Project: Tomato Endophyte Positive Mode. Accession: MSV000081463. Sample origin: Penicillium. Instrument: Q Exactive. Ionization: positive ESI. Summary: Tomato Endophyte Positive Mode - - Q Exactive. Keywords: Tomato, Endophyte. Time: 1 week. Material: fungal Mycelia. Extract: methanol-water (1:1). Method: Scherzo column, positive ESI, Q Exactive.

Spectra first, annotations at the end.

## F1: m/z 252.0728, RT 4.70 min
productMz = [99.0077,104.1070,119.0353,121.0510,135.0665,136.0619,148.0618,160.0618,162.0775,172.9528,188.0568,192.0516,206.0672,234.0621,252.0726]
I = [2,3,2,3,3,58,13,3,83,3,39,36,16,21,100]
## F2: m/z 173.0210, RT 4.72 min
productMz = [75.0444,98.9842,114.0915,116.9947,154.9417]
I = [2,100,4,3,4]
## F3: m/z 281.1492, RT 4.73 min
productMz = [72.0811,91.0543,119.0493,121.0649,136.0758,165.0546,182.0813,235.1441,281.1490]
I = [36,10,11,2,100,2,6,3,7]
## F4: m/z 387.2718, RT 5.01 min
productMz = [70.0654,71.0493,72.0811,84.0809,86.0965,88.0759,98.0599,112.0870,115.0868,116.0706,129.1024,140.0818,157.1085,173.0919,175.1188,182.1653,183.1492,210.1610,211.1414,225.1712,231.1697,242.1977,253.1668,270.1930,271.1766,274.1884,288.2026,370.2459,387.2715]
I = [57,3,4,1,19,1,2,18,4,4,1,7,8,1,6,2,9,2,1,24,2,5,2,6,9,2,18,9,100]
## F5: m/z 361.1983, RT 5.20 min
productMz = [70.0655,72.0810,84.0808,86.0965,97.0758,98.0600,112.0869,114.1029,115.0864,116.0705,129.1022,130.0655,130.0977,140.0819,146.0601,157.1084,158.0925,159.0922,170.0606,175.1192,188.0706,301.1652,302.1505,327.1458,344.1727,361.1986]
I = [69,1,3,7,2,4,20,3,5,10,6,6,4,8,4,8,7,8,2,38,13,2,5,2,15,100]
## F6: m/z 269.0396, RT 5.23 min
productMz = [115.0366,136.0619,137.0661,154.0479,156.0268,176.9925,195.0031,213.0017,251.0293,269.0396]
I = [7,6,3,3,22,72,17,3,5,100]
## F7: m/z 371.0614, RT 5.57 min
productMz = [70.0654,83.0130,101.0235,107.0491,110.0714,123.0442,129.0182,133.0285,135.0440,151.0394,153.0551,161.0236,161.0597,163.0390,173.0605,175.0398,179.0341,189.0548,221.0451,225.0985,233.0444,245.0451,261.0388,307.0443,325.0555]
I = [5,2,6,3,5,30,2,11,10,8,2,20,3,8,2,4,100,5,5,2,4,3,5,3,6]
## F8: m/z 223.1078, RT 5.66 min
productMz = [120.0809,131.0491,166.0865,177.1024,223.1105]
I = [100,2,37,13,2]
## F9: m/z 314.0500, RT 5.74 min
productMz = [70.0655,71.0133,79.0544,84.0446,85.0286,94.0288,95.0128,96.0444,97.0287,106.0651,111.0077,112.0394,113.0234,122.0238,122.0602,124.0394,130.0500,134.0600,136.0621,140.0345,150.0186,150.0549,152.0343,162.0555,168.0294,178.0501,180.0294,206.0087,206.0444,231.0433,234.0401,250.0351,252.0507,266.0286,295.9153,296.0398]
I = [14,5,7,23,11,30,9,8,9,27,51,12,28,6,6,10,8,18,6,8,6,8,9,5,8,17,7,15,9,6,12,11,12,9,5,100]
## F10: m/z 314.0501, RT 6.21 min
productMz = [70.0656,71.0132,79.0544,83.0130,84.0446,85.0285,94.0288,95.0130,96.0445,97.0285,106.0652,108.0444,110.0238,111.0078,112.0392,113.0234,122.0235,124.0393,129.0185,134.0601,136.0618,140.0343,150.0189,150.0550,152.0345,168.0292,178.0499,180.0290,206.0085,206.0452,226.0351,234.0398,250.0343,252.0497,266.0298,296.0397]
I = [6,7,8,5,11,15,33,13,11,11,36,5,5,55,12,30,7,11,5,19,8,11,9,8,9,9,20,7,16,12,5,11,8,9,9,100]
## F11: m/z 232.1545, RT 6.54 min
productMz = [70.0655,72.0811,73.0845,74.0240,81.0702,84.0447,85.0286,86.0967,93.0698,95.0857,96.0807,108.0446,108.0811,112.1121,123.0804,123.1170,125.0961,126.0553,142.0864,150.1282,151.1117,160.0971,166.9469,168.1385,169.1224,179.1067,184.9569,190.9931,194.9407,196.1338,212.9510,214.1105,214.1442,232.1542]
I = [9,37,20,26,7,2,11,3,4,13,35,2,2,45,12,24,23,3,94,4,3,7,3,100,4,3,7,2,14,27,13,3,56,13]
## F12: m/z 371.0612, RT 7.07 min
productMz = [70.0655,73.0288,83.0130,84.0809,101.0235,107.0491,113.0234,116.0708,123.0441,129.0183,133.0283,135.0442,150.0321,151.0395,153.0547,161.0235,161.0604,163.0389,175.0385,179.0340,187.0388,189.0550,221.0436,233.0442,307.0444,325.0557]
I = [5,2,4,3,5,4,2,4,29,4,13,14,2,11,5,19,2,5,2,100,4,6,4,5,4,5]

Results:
F1 (252.0728): Likely formula C9H9N5O4 ([M+H]+, ion C9H10N5O4+).
Structure candidates for C9H9N5O4 [M+H]+, most likely first: 2-(9H-purin-6-ylamino)butanedioic acid, O=C(O)CC(Nc1ncnc2[nH]cnc12)C(=O)O: 0.41; not listed: 0.59
Annotated peaks: 252.0726 C9H10N5O4+ (precursor); 234.0621 C9H8N5O3+; 206.0672 C8H8N5O2+; 192.0516 C7H6N5O2+; 188.0568 C8H6N5O+; 162.0775 C7H8N5+; 148.0618 C6H6N5+; 136.0619 C5H6N5+; 121.0510 C5H5N4+
F2 (173.0210): Likely formula C3H9O6P ([M+H]+, ion C3H10O6P+).
Structure candidates for C3H9O6P [M+H]+, most likely first: Glycerol 3-phosphate, O=P(O)(O)OCC(O)CO: 0.13; Glycerol 2-phosphate, O=P(O)(O)OC(CO)CO: 0.13; 1,1-dihydroxypropan-2-yl dihydrogen phosphate, CC(OP(=O)(O)O)C(O)O: 0.04; 1,2-dihydroxypropyl dihydrogen phosphate, CC(O)C(O)OP(=O)(O)O: 0.04; not listed: 0.66
Annotated peaks: 98.9842 H4O4P+
F3 (281.1492): Neutral formula C14H20N2O4 ([M+H]+); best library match Tyrosyl-Valine, SMILES CC(C)C(NC(=O)C(N)Cc1ccc(O)cc1)C(=O)O.
Annotated peaks: 281.1490 C14H21N2O4+ (precursor); 235.1441 C13H19N2O2+; 182.0813 C9H12NO3+; 165.0546 C9H9O3+; 136.0758 C8H10NO+ tyrosine immonium; 121.0649 C8H9O+; 119.0493 C8H7O+; 91.0543 C7H7+ benzyl/tropylium; 72.0811 C4H10N+ valine immonium
F4 (387.2718): Likely formula C17H34N6O4 ([M+H]+, ion C17H35N6O4+).
Annotated peaks: 387.2715 C17H35N6O4+ (precursor); 370.2459 C17H32N5O4+; 288.2026 C12H26N5O3+; 271.1766 C12H23N4O3+; 270.1930 C12H24N5O2+; 242.1977 C11H24N5O+; 225.1712 C11H21N4O+; 183.1492 C10H19N2O+; 175.1188 C6H15N4O2+; 157.1085 C6H13N4O+; 140.0818 C6H10N3O+; 116.0706 C5H10NO2+; 115.0868 C5H11N2O+; 112.0870 C5H10N3+; 86.0965 C5H12N+; 72.0811 C4H10N+; 71.0493 C4H7O+; 70.0654 C4H8N+
F5 (361.1983): Likely formula C17H24N6O3 ([M+H]+, ion C17H25N6O3+).
Structure candidates for C17H24N6O3 [M+H]+, most likely first: N=C(N)NCCCC(N)C(=O)NC(Cc1c[nH]c2ccccc12)C(=O)O: 0.19; not listed: 0.81
Annotated peaks: 361.1986 C17H25N6O3+ (precursor); 344.1727 C17H22N5O3+; 302.1505 C16H20N3O3+; 188.0706 C11H10NO2+; 175.1192 C6H15N4O2+; 159.0922 C10H11N2+; 158.0925 C6H12N3O2+; 157.1084 C6H13N4O+; 146.0601 C9H8NO+; 140.0819 C6H10N3O+; 130.0977 C5H12N3O+; 130.0655 C9H8N+; 129.1022 C6H13N2O+; 116.0705 C5H10NO2+; 115.0864 C5H11N2O+; 114.1029 C5H12N3+; 112.0869 C5H10N3+; 98.0600 C5H8NO+; 86.0965 C5H12N+; 84.0808 C5H10N+; 70.0655 C4H8N+
F6 (269.0396): Likely formula C6H15O8P ([M+Na]+, ion C6H15NaO8P+).
Structure candidates for C6H15O8P [M+Na]+, most likely first: glycero-3-phospho-(1'-glycerol), O=P(O)(OCC(O)CO)OCC(O)CO: 0.51; bis(1,3-dihydroxypropan-2-yl) hydrogen phosphate, O=P(O)(OC(CO)CO)OC(CO)CO: 0.07; O=P(O)(OCC(O)CO)OC(CO)CO: 0.04; not listed: 0.38
Annotated peaks: 269.0396 C6H15NaO8P+ (precursor); 251.0293 C6H13NaO7P+; 195.0031 C3H9NaO6P+; 176.9925 C3H7NaO5P+; 115.0366 C3H8NaO3+
F7 (371.0614): Composition C15H15O11+; not identified further.
Annotated peaks: 325.0555 C14H13O9+; 261.0388 C13H9O6+; 233.0444 C12H9O5+; 221.0451 C11H9O5+; 189.0548 C11H9O3+; 179.0341 C9H7O4+; 175.0398 C10H7O3+; 163.0390 C9H7O3+; 161.0236 C9H5O3+; 151.0394 C8H7O3+; 135.0440 C8H7O2+; 133.0285 C8H5O2+; 123.0442 C7H7O2+; 101.0235 C4H5O3+
F8 (223.1078): Glycyl-L-phenylalanine, C11H14N2O3, [M+H]+, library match (level 2). SMILES C(=O)(CN)NC(Cc1ccccc1)C(=O)O.
Annotated peaks: 223.1105 C11H15N2O3+ (precursor); 177.1024 C10H13N2O+; 166.0865 C9H12NO2+ from *NC(Cc1ccccc1)C(=O)O; 131.0491 C9H7O+; 120.0809 C8H10N+ phenylalanine immonium
F9 (314.0500): Tentative composition C12H12NO9+. This ion alone may not settle the call.
Annotated peaks: 296.0398 C12H10NO8+; 252.0507 C11H10NO6+; 250.0351 C11H8NO6+; 234.0401 C11H8NO5+; 206.0444 C10H8NO4+; 180.0294 C8H6NO4+; 178.0501 C9H8NO3+; 168.0294 C7H6NO4+; 162.0555 C9H8NO2+; 152.0343 C7H6NO3+; 150.0549 C8H8NO2+; 150.0186 C7H4NO3+; 140.0345 C6H6NO3+; 134.0600 C8H8NO+; 130.0500 C5H8NO3+; 124.0394 C6H6NO2+; 122.0602 C7H8NO+; 122.0238 C6H4NO2+; 113.0234 C5H5O3+; 112.0394 C5H6NO2+; 111.0077 C5H3O3+; 106.0651 C7H8N+; 97.0287 C5H5O2+; 96.0444 C5H6NO+; 95.0128 C5H3O2+; 94.0288 C5H4NO+; 85.0286 C4H5O2+; 84.0446 C4H6NO+; 79.0544 C6H7+; 71.0133 C3H3O2+; 70.0655 C4H8N+
F10 (314.0501): Tentative composition C12H12NO9+. This ion alone may not settle the call.
Annotated peaks: 296.0397 C12H10NO8+; 266.0298 C11H8NO7+; 252.0497 C11H10NO6+; 250.0343 C11H8NO6+; 234.0398 C11H8NO5+; 226.0351 C9H8NO6+; 206.0452 C10H8NO4+; 180.0290 C8H6NO4+; 178.0499 C9H8NO3+; 168.0292 C7H6NO4+; 152.0345 C7H6NO3+; 150.0550 C8H8NO2+; 150.0189 C7H4NO3+; 140.0343 C6H6NO3+; 134.0601 C8H8NO+; 129.0185 C5H5O4+; 124.0393 C6H6NO2+; 122.0235 C6H4NO2+; 113.0234 C5H5O3+; 112.0392 C5H6NO2+; 111.0078 C5H3O3+; 110.0238 C5H4NO2+; 108.0444 C6H6NO+; 106.0652 C7H8N+; 97.0285 C5H5O2+; 96.0445 C5H6NO+; 95.0130 C5H3O2+; 94.0288 C5H4NO+; 85.0285 C4H5O2+; 84.0446 C4H6NO+; 83.0130 C4H3O2+; 79.0544 C6H7+; 71.0132 C3H3O2+; 70.0656 C4H8N+
F11 (232.1545): Composition C11H22NO4+; not identified further.
Annotated peaks: 232.1542 C11H22NO4+ (precursor); 214.1442 C11H20NO3+; 196.1338 C11H18NO2+; 168.1385 C10H18NO+; 160.0971 C7H14NO3+; 142.0864 C7H12NO2+; 125.0961 C8H13O+; 123.1170 C9H15+; 123.0804 C8H11O+; 112.1121 C7H14N+; 96.0807 C6H10N+; 95.0857 C7H11+; 93.0698 C7H9+; 85.0286 C4H5O2+; 81.0702 C6H9+; 74.0240 C2H4NO2+; 72.0811 C4H10N+; 70.0655 C4H8N+
F12 (371.0612): Composition C15H15O11+; not identified further.
Annotated peaks: 325.0557 C14H13O9+; 307.0444 C14H11O8+; 233.0442 C12H9O5+; 189.0550 C11H9O3+; 187.0388 C11H7O3+; 179.0340 C9H7O4+; 163.0389 C9H7O3+; 161.0235 C9H5O3+; 153.0547 C8H9O3+; 151.0395 C8H7O3+; 135.0442 C8H7O2+; 133.0283 C8H5O2+; 129.0183 C5H5O4+; 123.0441 C7H7O2+; 107.0491 C7H7O+; 101.0235 C4H5O3+; 83.0130 C4H3O2+
